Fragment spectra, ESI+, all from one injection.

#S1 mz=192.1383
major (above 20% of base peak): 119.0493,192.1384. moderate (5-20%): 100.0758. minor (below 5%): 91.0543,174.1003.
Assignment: DEET, CCN(CC)C(=O)c1cccc(C)c1; C12H17NO, [M+H]+. No standard was run. Elutes at 455 s.
Candidates for C12H17NO [M+H]+, with the chance of each: DEET, CCN(CC)C(=O)c1cccc(C)c1 (0.93) | something else (0.07)
Peak formulas, by exact mass: 100.0758: C5H10NO+ loss of C7H8 | 119.0493: C8H7O+ loss of C4H11N | 192.1384: precursor

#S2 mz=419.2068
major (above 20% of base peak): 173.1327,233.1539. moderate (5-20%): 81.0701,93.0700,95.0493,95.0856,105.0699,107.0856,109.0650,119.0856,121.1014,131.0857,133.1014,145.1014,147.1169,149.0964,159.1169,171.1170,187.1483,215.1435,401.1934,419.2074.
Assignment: Likely formula C23H30O7 ([M+H]+, ion C23H31O7+). Elutes at 458 s.
Peak formulas, by exact mass: 81.0701: C6H9+ | 93.0700: C7H9+ | 95.0493: C6H7O+ | 95.0856: C7H11+ | 105.0699: C8H9+ | 107.0856: C8H11+ | 109.0650: C7H9O+ | 119.0856: C9H11+ | 121.1014: C9H13+ | 131.0857: C10H11+ | 147.1169: C11H15+ | 149.0964: C10H13O+ | 159.1169: C12H15+ | 171.1170: C13H15+ | 173.1327: C13H17+ | 187.1483: C14H19+ | 215.1435: C15H19O+ | 233.1539: C15H21O2+ | 419.2074: precursor

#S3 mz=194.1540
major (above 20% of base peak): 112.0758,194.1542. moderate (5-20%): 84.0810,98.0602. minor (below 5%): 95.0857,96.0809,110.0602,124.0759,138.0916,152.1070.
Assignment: Ion formula C12H20NO+; adduct and structure open. Elutes at 458 s.
Peak formulas, by exact mass: 84.0810: C5H10N+ | 96.0809: C6H10N+ loss of C6H10O | 98.0602: C5H8NO+ loss of C7H12 | 110.0602: C6H8NO+ loss of C6H12 | 112.0758: C6H10NO+ loss of C6H10 | 124.0759: C7H10NO+ loss of C5H10 | 152.1070: C9H14NO+ loss of C3H6 | 194.1542: precursor

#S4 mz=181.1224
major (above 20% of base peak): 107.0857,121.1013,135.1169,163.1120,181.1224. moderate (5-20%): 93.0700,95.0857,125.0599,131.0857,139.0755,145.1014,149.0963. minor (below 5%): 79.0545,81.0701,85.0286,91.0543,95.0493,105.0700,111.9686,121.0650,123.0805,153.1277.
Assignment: Neutral formula C11H16O2 ([M+H]+); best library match Dihydroactinidiolide, SMILES O=C1C=C2C(C)(C)CCCC2(C)O1. Elutes at 459 s.
Peak formulas, by exact mass: 79.0545: C6H7+ | 81.0701: C6H9+ | 91.0543: C7H7+ loss of C4H10O2 | 93.0700: C7H9+ loss of C4H8O2 | 95.0857: C7H11+ loss of C4H6O2 | 105.0700: C8H9+ loss of C3H8O2 | 107.0857: C8H11+ loss of C3H6O2 | 121.0650: C8H9O+ loss of C3H8O | 121.1013: C9H13+ loss of C2H4O2 | 123.0805: C8H11O+ loss of C3H6O | 125.0599: C7H9O2+ loss of C4H8 | 135.1169: C10H15+ loss of CH2O2 | 139.0755: C8H11O2+ loss of C3H6 | 153.1277: C10H17O+ loss of CO | 163.1120: C11H15O+ loss of H2O | 181.1224: precursor

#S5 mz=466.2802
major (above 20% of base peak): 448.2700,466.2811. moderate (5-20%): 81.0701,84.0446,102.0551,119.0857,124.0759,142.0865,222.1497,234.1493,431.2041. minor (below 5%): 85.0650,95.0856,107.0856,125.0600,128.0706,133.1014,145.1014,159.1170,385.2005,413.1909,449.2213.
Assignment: Ion formula C25H40NO7+; adduct and structure open. Elutes at 459 s.
Peak formulas, by exact mass: 81.0701: C6H9+ | 84.0446: C4H6NO+ | 102.0551: C4H8NO2+ | 107.0856: C8H11+ | 119.0857: C9H11+ | 124.0759: C7H10NO+ | 125.0600: C7H9O2+ | 142.0865: C7H12NO2+ | 222.1497: C13H20NO2+ | 234.1493: C14H20NO2+ | 385.2005: C23H29O5+ loss of C2H11NO2 | 448.2700: C25H38NO6+ loss of H2O | 466.2811: precursor

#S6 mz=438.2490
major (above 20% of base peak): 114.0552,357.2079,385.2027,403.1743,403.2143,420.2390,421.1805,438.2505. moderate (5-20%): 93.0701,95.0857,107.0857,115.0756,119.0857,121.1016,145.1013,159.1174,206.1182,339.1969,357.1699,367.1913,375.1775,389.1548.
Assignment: Ion formula C23H36NO7+; adduct and structure open. Elutes at 463 s.
Peak formulas, by exact mass: 93.0701: C7H9+ | 95.0857: C7H11+ | 107.0857: C8H11+ | 115.0756: C6H11O2+ | 119.0857: C9H11+ | 121.1016: C9H13+ | 159.1174: C12H15+ | 206.1182: C12H16NO2+ | 339.1969: C22H27O3+ loss of CH9NO4 | 357.1699: C21H25O5+ loss of C2H11NO2 | 367.1913: C23H27O4+ loss of H9NO3 | 420.2390: C23H34NO6+ loss of H2O | 438.2505: precursor

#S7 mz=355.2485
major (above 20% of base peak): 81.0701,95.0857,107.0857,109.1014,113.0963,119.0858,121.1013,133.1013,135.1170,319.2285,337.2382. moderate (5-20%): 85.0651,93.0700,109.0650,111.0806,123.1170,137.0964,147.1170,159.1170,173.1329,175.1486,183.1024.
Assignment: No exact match. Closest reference: FA 18:2;O3 ([M+H-H2O]+ 311.2217), shifted by +44.0262 (+C2H4O). That gives C20H35O5+. Treat the relationship as a lead only. Elutes at 464 s.
Peak formulas, by exact mass: 81.0701: C6H9+ | 93.0700: C7H9+ | 95.0857: C7H11+ | 107.0857: C8H11+ | 109.0650: C7H9O+ | 109.1014: C8H13+ | 111.0806: C7H11O+ | 113.0963: C7H13O+ | 119.0858: C9H11+ | 121.1013: C9H13+ | 123.1170: C9H15+ | 135.1170: C10H15+ | 137.0964: C9H13O+ | 147.1170: C11H15+ | 159.1170: C12H15+ | 173.1329: C13H17+ | 337.2382: C20H33O4+ loss of H2O

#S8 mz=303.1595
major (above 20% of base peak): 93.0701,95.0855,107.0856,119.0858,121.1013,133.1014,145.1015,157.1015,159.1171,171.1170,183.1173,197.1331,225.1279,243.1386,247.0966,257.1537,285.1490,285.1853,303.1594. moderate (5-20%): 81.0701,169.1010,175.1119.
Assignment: Ion formula C18H23O4+; adduct and structure open. Elutes at 465 s.
Peak formulas, by exact mass: 81.0701: C6H9+ | 93.0701: C7H9+ | 95.0855: C7H11+ | 107.0856: C8H11+ | 119.0858: C9H11+ | 121.1013: C9H13+ | 157.1015: C12H13+ | 159.1171: C12H15+ | 169.1010: C13H13+ | 171.1170: C13H15+ | 175.1119: C12H15O+ | 183.1173: C14H15+ | 197.1331: C15H17+ | 225.1279: C16H17O+ loss of C2H6O3 | 243.1386: C16H19O2+ loss of C2H4O2 | 247.0966: C14H15O4+ loss of C4H8 | 257.1537: C17H21O2+ loss of CH2O2 | 285.1490: C18H21O3+ loss of H2O | 303.1594: precursor

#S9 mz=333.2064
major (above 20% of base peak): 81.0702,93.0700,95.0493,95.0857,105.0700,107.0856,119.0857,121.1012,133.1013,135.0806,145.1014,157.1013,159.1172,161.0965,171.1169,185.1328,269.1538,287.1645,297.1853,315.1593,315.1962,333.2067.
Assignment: Ion formula C20H29O4+; adduct and structure open. Elutes at 466 s.
Peak formulas, by exact mass: 81.0702: C6H9+ | 93.0700: C7H9+ | 95.0493: C6H7O+ | 95.0857: C7H11+ | 105.0700: C8H9+ | 107.0856: C8H11+ | 119.0857: C9H11+ | 121.1012: C9H13+ | 135.0806: C9H11O+ | 157.1013: C12H13+ | 159.1172: C12H15+ | 161.0965: C11H13O+ | 171.1169: C13H15+ | 185.1328: C14H17+ | 269.1538: C18H21O2+ loss of C2H8O2 | 287.1645: C18H23O3+ loss of C2H6O | 297.1853: C20H25O2+ loss of 2 H2O | 315.1962: C20H27O3+ loss of H2O | 333.2067: precursor

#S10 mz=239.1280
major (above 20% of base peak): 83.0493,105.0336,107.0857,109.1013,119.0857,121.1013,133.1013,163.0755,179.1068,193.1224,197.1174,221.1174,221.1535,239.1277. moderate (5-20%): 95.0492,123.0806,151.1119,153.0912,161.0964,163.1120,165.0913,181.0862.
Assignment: Likely formula C13H18O4 ([M+H]+, ion C13H19O4+). Elutes at 466 s.
Peak formulas, by exact mass: 83.0493: C5H7O+ | 95.0492: C6H7O+ | 105.0336: C7H5O+ | 107.0857: C8H11+ | 109.1013: C8H13+ | 119.0857: C9H11+ | 121.1013: C9H13+ | 123.0806: C8H11O+ | 151.1119: C10H15O+ loss of C3H4O3 | 153.0912: C9H13O2+ loss of C4H6O2 | 161.0964: C11H13O+ loss of C2H6O3 | 163.0755: C10H11O2+ loss of C3H8O2 | 163.1120: C11H15O+ loss of C2H4O3 | 165.0913: C10H13O2+ loss of C3H6O2 | 179.1068: C11H15O2+ loss of C2H4O2 | 181.0862: C10H13O3+ loss of C3H6O | 193.1224: C12H17O2+ loss of CH2O2 | 197.1174: C11H17O3+ loss of C2H2O | 221.1174: C13H17O3+ loss of H2O | 239.1277: precursor

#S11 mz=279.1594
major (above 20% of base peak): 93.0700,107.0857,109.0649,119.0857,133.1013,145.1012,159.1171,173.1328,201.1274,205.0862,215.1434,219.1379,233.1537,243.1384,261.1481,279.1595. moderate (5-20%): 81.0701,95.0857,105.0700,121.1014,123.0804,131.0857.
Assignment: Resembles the [M+H]+ spectrum of parthenolide (C=C1C(=O)OC2C1CCC(C)=CCCC1(C)OC21, m/z 249.1485); the precursor differs by +CH2O. Ion C16H23O4+, neutral C16H22O4. The link is tentative. Elutes at 468 s.
Peak formulas, by exact mass: 81.0701: C6H9+ | 93.0700: C7H9+ | 95.0857: C7H11+ | 105.0700: C8H9+ | 107.0857: C8H11+ | 109.0649: C7H9O+ | 119.0857: C9H11+ | 121.1014: C9H13+ | 123.0804: C8H11O+ | 131.0857: C10H11+ | 159.1171: C12H15+ | 201.1274: C14H17O+ loss of C2H6O3 | 205.0862: C12H13O3+ loss of C4H10O | 215.1434: C15H19O+ loss of CH2O2 + H2O | 219.1379: C14H19O2+ loss of C2H4O2 | 233.1537: C15H21O2+ loss of CH2O2 | 243.1384: C16H19O2+ loss of 2 H2O | 261.1481: C16H21O3+ loss of H2O | 279.1595: precursor

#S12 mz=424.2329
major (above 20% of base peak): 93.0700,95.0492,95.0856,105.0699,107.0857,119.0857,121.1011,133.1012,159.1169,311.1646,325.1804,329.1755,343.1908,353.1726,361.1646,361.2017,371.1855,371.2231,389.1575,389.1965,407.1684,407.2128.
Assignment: Likely formula C22H30O7 ([M+NH4]+, ion C22H34NO7+). Elutes at 469 s.
Peak formulas, by exact mass: 93.0700: C7H9+ | 95.0492: C6H7O+ | 95.0856: C7H11+ | 105.0699: C8H9+ | 107.0857: C8H11+ | 119.0857: C9H11+ | 121.1011: C9H13+ | 159.1169: C12H15+ | 311.1646: C20H23O3+ | 325.1804: C21H25O3+ loss of CH9NO4 | 329.1755: C20H25O4+ loss of C2H9NO3 | 343.1908: C21H27O4+ loss of CH7NO3 | 361.1646: C20H25O6+ loss of C2H9NO | 361.2017: C21H29O5+ loss of CH5NO2 | 371.1855: C22H27O5+ loss of 2 H2O + NH3 | 389.1965: C22H29O6+ loss of H2O + NH3

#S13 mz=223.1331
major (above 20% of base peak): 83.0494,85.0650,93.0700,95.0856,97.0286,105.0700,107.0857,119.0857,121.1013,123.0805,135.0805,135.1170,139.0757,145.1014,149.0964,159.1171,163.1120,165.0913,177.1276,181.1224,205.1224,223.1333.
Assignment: Likely formula C13H18O3 ([M+H]+, ion C13H19O3+). Elutes at 471 s.
Peak formulas, by exact mass: 83.0494: C5H7O+ | 85.0650: C5H9O+ | 93.0700: C7H9+ | 95.0856: C7H11+ | 97.0286: C5H5O2+ | 105.0700: C8H9+ | 107.0857: C8H11+ | 119.0857: C9H11+ | 121.1013: C9H13+ | 123.0805: C8H11O+ | 135.0805: C9H11O+ loss of C4H8O2 | 135.1170: C10H15+ loss of C3H4O3 | 139.0757: C8H11O2+ loss of C5H8O | 149.0964: C10H13O+ loss of C3H6O2 | 159.1171: C12H15+ loss of CH2O2 + H2O | 163.1120: C11H15O+ loss of C2H4O2 | 165.0913: C10H13O2+ loss of C3H6O | 177.1276: C12H17O+ loss of CH2O2 | 181.1224: C11H17O2+ loss of C2H2O | 205.1224: C13H17O2+ loss of H2O | 223.1333: precursor

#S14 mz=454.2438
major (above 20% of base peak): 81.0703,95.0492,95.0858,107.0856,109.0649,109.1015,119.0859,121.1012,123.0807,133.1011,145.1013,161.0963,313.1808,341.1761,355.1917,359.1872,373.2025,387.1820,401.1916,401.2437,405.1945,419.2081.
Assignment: Likely formula C23H32O8 ([M+NH4]+, ion C23H36NO8+). Elutes at 471 s.
Peak formulas, by exact mass: 81.0703: C6H9+ | 95.0492: C6H7O+ | 95.0858: C7H11+ | 107.0856: C8H11+ | 109.0649: C7H9O+ | 109.1015: C8H13+ | 119.0859: C9H11+ | 121.1012: C9H13+ | 123.0807: C8H11O+ | 161.0963: C11H13O+ | 313.1808: C20H25O3+ | 341.1761: C21H25O4+ | 355.1917: C22H27O4+ loss of CH9NO4 | 419.2081: C23H31O7+ loss of H2O + NH3

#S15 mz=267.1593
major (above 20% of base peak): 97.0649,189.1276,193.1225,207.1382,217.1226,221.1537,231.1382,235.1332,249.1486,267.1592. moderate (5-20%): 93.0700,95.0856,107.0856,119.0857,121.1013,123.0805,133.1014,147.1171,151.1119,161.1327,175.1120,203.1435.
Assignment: Ion formula C15H23O4+; adduct and structure open. Elutes at 471 s.
Peak formulas, by exact mass: 93.0700: C7H9+ | 95.0856: C7H11+ | 97.0649: C6H9O+ | 107.0856: C8H11+ | 119.0857: C9H11+ | 121.1013: C9H13+ | 123.0805: C8H11O+ | 147.1171: C11H15+ | 151.1119: C10H15O+ | 161.1327: C12H17+ | 175.1120: C12H15O+ loss of C3H8O3 | 189.1276: C13H17O+ loss of C2H6O3 | 193.1225: C12H17O2+ loss of C3H6O2 | 203.1435: C14H19O+ loss of CH2O2 + H2O | 207.1382: C13H19O2+ loss of C2H4O2 | 217.1226: C14H17O2+ loss of CH6O2 | 221.1537: C14H21O2+ loss of CH2O2 | 231.1382: C15H19O2+ loss of 2 H2O | 235.1332: C14H19O3+ loss of CH4O | 249.1486: C15H21O3+ loss of H2O | 267.1592: precursor

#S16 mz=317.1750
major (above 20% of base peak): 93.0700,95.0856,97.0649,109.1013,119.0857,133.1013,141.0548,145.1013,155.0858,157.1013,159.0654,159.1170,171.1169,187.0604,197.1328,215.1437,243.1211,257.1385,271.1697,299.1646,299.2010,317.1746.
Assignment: Ion formula C19H25O4+; adduct and structure open. Elutes at 473 s.
Peak formulas, by exact mass: 93.0700: C7H9+ | 95.0856: C7H11+ | 97.0649: C6H9O+ | 109.1013: C8H13+ | 119.0857: C9H11+ | 141.0548: C7H9O3+ | 155.0858: C12H11+ | 157.1013: C12H13+ | 159.0654: C7H11O4+ | 159.1170: C12H15+ | 171.1169: C13H15+ | 197.1328: C15H17+ | 215.1437: C15H19O+ | 271.1697: C18H23O2+ loss of CH2O2 | 299.1646: C19H23O3+ loss of H2O | 317.1746: precursor

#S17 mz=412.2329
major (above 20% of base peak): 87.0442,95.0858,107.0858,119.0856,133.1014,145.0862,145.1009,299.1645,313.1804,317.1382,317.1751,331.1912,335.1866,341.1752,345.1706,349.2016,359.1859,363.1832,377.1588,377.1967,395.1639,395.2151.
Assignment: Likely formula C21H30O7 ([M+NH4]+, ion C21H34NO7+). Elutes at 474 s.
Peak formulas, by exact mass: 87.0442: C4H7O2+ | 95.0858: C7H11+ | 107.0858: C8H11+ | 119.0856: C9H11+ | 299.1645: C19H23O3+ | 313.1804: C20H25O3+ loss of CH9NO4 | 317.1382: C18H21O5+ loss of C3H13NO2 | 317.1751: C19H25O4+ loss of C2H9NO3 | 331.1912: C20H27O4+ loss of CH7NO3 | 335.1866: C19H27O5+ loss of C2H7NO2 | 341.1752: C21H25O4+ loss of H9NO3 | 345.1706: C20H25O5+ loss of CH9NO2 | 349.2016: C20H29O5+ loss of CH5NO2 | 359.1859: C21H27O5+ loss of 2 H2O + NH3 | 377.1967: C21H29O6+ loss of H2O + NH3

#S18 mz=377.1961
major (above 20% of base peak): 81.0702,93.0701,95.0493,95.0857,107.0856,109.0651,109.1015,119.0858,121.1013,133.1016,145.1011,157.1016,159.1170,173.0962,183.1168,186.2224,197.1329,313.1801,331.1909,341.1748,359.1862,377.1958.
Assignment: Ion formula C21H29O6+; adduct and structure open. Elutes at 474 s.
Peak formulas, by exact mass: 81.0702: C6H9+ | 93.0701: C7H9+ | 95.0493: C6H7O+ | 95.0857: C7H11+ | 107.0856: C8H11+ | 109.0651: C7H9O+ | 109.1015: C8H13+ | 119.0858: C9H11+ | 121.1013: C9H13+ | 157.1016: C12H13+ | 159.1170: C12H15+ | 173.0962: C12H13O+ | 183.1168: C14H15+ | 197.1329: C15H17+ | 313.1801: C20H25O3+ loss of CH2O2 + H2O | 331.1909: C20H27O4+ loss of CH2O2 | 341.1748: C21H25O4+ loss of 2 H2O | 359.1862: C21H27O5+ loss of H2O | 377.1958: precursor

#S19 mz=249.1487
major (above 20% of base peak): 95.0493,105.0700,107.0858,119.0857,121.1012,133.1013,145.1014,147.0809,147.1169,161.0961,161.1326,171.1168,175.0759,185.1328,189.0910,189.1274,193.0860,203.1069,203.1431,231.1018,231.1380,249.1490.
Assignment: Ion formula C15H21O3+; adduct and structure open. Elutes at 474 s.
Peak formulas, by exact mass: 95.0493: C6H7O+ | 105.0700: C8H9+ | 107.0858: C8H11+ | 119.0857: C9H11+ | 121.1012: C9H13+ | 147.0809: C10H11O+ | 147.1169: C11H15+ | 161.0961: C11H13O+ loss of C4H8O2 | 161.1326: C12H17+ loss of C3H4O3 | 171.1168: C13H15+ loss of C2H6O3 | 175.0759: C11H11O2+ loss of C4H10O | 185.1328: C14H17+ loss of CH2O2 + H2O | 189.0910: C12H13O2+ loss of C3H8O | 189.1274: C13H17O+ loss of C2H4O2 | 193.0860: C11H13O3+ loss of C4H8 | 203.1069: C13H15O2+ loss of C2H6O | 203.1431: C14H19O+ loss of CH2O2 | 231.1380: C15H19O2+ loss of H2O | 249.1490: precursor

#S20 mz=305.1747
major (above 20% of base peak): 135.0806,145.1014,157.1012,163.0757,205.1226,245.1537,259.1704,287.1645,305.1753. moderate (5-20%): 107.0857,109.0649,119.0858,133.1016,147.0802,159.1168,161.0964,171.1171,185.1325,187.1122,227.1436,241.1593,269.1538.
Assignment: Ion formula C18H25O4+; adduct and structure open. Elutes at 476 s.
Peak formulas, by exact mass: 107.0857: C8H11+ | 109.0649: C7H9O+ | 119.0858: C9H11+ | 135.0806: C9H11O+ | 147.0802: C10H11O+ | 157.1012: C12H13+ | 159.1168: C12H15+ | 161.0964: C11H13O+ | 163.0757: C10H11O2+ | 171.1171: C13H15+ | 185.1325: C14H17+ | 187.1122: C13H15O+ | 205.1226: C13H17O2+ | 227.1436: C16H19O+ loss of C2H6O3 | 241.1593: C17H21O+ loss of CH2O2 + H2O | 245.1537: C16H21O2+ loss of C2H4O2 | 259.1704: C17H23O2+ loss of CH2O2 | 269.1538: C18H21O2+ loss of 2 H2O | 287.1645: C18H23O3+ loss of H2O | 305.1753: precursor

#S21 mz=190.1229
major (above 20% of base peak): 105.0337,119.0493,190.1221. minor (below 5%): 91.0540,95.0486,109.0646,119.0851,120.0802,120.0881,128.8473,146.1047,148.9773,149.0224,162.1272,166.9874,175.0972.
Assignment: Ion formula C12H16NO+; adduct and structure open. Elutes at 478 s.
Peak formulas, by exact mass: 91.0540: C7H7+ loss of C5H9NO | 105.0337: C7H5O+ loss of C5H11N | 109.0646: C7H9O+ loss of C5H7N | 119.0493: C8H7O+ loss of C4H9N | 119.0851: C9H11+ loss of C3H5NO | 120.0802: C8H10N+ loss of C4H6O | 162.1272: C11H16N+ loss of CO | 190.1221: precursor

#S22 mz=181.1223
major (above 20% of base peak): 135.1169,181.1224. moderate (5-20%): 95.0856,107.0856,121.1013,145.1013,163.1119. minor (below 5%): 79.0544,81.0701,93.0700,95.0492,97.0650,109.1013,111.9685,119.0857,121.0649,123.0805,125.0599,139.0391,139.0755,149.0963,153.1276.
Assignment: [M+H]+ of Dihydroactinidiolide (C11H16O2); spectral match. O1C(=O)C=C2C(C)(C)CCCC12C. Elutes at 479 s.
Peak formulas, by exact mass: 79.0544: C6H7+ | 81.0701: C6H9+ | 93.0700: C7H9+ loss of C4H8O2 | 95.0856: C7H11+ loss of C4H6O2 | 97.0650: C6H9O+ loss of C5H8O | 107.0856: C8H11+ loss of C3H6O2 | 109.1013: C8H13+ loss of C3H4O2 | 119.0857: C9H11+ loss of C2H6O2 | 121.0649: C8H9O+ loss of C3H8O | 121.1013: C9H13+ loss of C2H4O2 | 123.0805: C8H11O+ loss of C3H6O | 125.0599: C7H9O2+ loss of C4H8 | 135.1169: C10H15+ loss of CH2O2 | 139.0755: C8H11O2+ loss of C3H6 | 153.1276: C10H17O+ loss of CO | 163.1119: C11H15O+ loss of H2O | 181.1224: precursor

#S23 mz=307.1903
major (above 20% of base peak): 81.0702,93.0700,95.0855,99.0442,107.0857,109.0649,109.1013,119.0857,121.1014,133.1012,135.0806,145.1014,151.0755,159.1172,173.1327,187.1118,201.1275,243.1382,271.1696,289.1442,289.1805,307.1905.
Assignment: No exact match. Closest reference: parthenolide, C=C1C(=O)OC2C1CCC(C)=CCCC1(C)OC21 ([M+H]+ 249.1485), shifted by +58.0419 (+C3H6O). Ion C18H27O4+, neutral C18H26O4. The formula is firmer than the structure. Elutes at 479 s.
Peak formulas, by exact mass: 81.0702: C6H9+ | 93.0700: C7H9+ | 95.0855: C7H11+ | 107.0857: C8H11+ | 109.0649: C7H9O+ | 109.1013: C8H13+ | 119.0857: C9H11+ | 121.1014: C9H13+ | 151.0755: C9H11O2+ | 159.1172: C12H15+ | 187.1118: C13H15O+ | 201.1275: C14H17O+ | 271.1696: C18H23O2+ loss of 2 H2O | 289.1805: C18H25O3+ loss of H2O | 307.1905: precursor

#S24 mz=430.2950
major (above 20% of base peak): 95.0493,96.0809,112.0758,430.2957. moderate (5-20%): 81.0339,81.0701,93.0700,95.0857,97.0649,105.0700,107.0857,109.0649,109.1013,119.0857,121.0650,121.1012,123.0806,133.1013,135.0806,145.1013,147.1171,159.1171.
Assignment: Ion formula C26H40NO4+; adduct and structure open. Elutes at 480 s.
Peak formulas, by exact mass: 81.0339: C5H5O+ | 81.0701: C6H9+ | 93.0700: C7H9+ | 95.0493: C6H7O+ | 95.0857: C7H11+ | 96.0809: C6H10N+ | 97.0649: C6H9O+ | 105.0700: C8H9+ | 107.0857: C8H11+ | 109.0649: C7H9O+ | 109.1013: C8H13+ | 112.0758: C6H10NO+ | 119.0857: C9H11+ | 121.0650: C8H9O+ | 121.1012: C9H13+ | 123.0806: C8H11O+ | 135.0806: C9H11O+ | 147.1171: C11H15+ | 159.1171: C12H15+ | 430.2957: precursor

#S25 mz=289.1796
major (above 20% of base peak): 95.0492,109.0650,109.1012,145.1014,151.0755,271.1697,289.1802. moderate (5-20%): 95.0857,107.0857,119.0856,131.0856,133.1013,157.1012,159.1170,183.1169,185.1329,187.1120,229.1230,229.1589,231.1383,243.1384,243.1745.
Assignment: Ion formula C18H25O3+; adduct and structure open. Elutes at 481 s.
Peak formulas, by exact mass: 95.0492: C6H7O+ | 95.0857: C7H11+ | 107.0857: C8H11+ | 109.0650: C7H9O+ | 109.1012: C8H13+ | 119.0856: C9H11+ | 131.0856: C10H11+ | 151.0755: C9H11O2+ | 157.1012: C12H13+ | 159.1170: C12H15+ | 183.1169: C14H15+ | 185.1329: C14H17+ | 187.1120: C13H15O+ | 229.1230: C15H17O2+ loss of C3H8O | 229.1589: C16H21O+ loss of C2H4O2 | 231.1383: C15H19O2+ loss of C3H6O | 243.1384: C16H19O2+ loss of C2H6O | 243.1745: C17H23O+ loss of CH2O2 | 271.1697: C18H23O2+ loss of H2O | 289.1802: precursor

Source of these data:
Source given for the study: environmental samples
Mass spectrometer: Q Exactive
Study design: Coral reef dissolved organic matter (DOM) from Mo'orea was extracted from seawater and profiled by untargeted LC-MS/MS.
Method: Q Exactive LC-MS/MS, PPL extract
Material: seawater DOM (PPL extract)
Setting: coral reef, Mo'orea
Project: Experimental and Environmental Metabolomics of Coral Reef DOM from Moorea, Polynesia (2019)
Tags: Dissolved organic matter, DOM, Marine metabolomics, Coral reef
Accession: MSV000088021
